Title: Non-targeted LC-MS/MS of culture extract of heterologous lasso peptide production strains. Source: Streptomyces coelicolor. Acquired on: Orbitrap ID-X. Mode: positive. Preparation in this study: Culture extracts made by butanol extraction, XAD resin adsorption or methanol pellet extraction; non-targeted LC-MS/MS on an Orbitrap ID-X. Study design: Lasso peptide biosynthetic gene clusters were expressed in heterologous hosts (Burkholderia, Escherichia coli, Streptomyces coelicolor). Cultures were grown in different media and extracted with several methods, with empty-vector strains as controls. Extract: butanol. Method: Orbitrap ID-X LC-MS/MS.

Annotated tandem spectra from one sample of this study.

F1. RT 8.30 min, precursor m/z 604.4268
vs (>50%): m/z 89.0595 [C4H9O2+] 133.0859 [C6H13O3+]
s (15-50%): m/z 87.0439 [C4H7O2+]
m (4-15%): m/z 85.1010 [C6H13+] 101.0600 [C5H9O2+] 117.0907 [C6H13O2+] 144.9863 175.0963 [C8H15O4+] 177.1124 [C8H17O4+] 309.1897 [C14H29O7+] 327.2013 [C14H31O8+]
w (<4%): m/z 332.9007
Result: Likely formula C28H58O12 ([M+NH4]+, ion C28H62NO12+).
Possible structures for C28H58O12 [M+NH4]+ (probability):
  CC(CO)OCC(C)OCC(C)OCC(C)OCC(C)OCC(C)OCCOCCOCCOCCOCCO (in silico), p=9%
  CC(O)COC(C)COC(C)COC(C)COC(C)COC(C)COCCOCCOCCOCCOCCO (in silico), p=4%
  other, p=87%

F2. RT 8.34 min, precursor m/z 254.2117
vs (>50%): m/z 55.0541 [C4H7+] 67.0540 [C5H7+] 69.0697 [C5H9+] 81.0697 [C6H9+] 95.0854 [C7H11+] 109.1011 [C8H13+]
s (15-50%): m/z 57.0698 [C4H9+] 79.0540 [C6H7+] 83.0853 [C6H11+] 93.0698 [C7H9+] 97.0649 [C6H9O+] 97.1009 [C7H13+] 107.0854 [C8H11+] 121.1011 [C9H13+] 123.1165 [C9H15+] 124.1121 [C8H14N+] 135.1169 [C10H15+] 138.1280 [C9H16N+] 152.1435 [C10H18N+] 174.9903 208.2063 [C14H26N+ (loss of CH2O2)] 231.0167
Result: The ion is C15H28NO2+.

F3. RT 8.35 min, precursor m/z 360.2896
vs (>50%): m/z 225.1850 [C14H25O2+]
s (15-50%): m/z 91.0539 [C7H7+]
m (4-15%): m/z 67.0540 [C5H7+] 71.0488 [C4H7O+] 81.0695 [C6H9+] 95.0852 [C7H11+] 136.1116 [C9H14N+] 138.0338 207.1740 [C14H23O+] 218.0600 268.2294 360.2895 [C23H38NO2+ precursor]
w (<4%): m/z 81.9511 109.1012 123.1161 147.1160 200.0497 209.0100 257.0023 355.3865
Result: The ion is C23H38NO2+. Class: Benzene and substituted derivatives.

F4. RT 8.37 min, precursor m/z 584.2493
vs (>50%): m/z 584.2492 [C31H38NO10+ precursor]
s (15-50%): m/z 148.0389 [C8H6NO2+] 202.0496 [C11H8NO3+] 239.1425 [C17H19O+] 265.1222 [C18H17O2+] 283.1333 [C18H19O3+] 318.1124 [C20H16NO3+]
m (4-15%): m/z 81.0694 [C6H9+] 89.0592 106.0283 [C6H4NO+] 122.0596 [C7H8NO+] 171.1166 [C13H15+] 185.1322 [C14H17+] 190.0491 [C10H8NO3+] 203.1436 [C14H19O+] 215.0704 [C13H11O3+] 325.1462 [C23H19NO+•] 344.1289 [C22H18NO3+] 386.1772 404.1855 [C25H26NO4+]
w (<4%): m/z 197.1340 237.1278 [C17H17O+]
Result: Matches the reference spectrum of Pyripyropene A. Formula C31H37NO10, ion [M+H]+, structure C1CC(OC(C)=O)C(C)(COC(C)=O)C2CC(OC(C)=O)C3(C)Oc4cc(-c5cccnc5)oc(=O)c4C(O)C3C12C.

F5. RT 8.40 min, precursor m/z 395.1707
vs (>50%): m/z 167.0702 [C9H11O3+]
s (15-50%): m/z 229.1075 [C11H17O5+]
m (4-15%): m/z 71.0853 [C5H11+] 99.0802 [C6H11O+] 183.1018 [C10H15O3+]
w (<4%): m/z 113.0595
Result: Ion formula probably C20H27O8+.
Possible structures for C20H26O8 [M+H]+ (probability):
  CC(CCOCCOCCC(C)c1cocc(O)c1=O)c1cc(=O)c(O)co1, p=11%
  other, p=89%
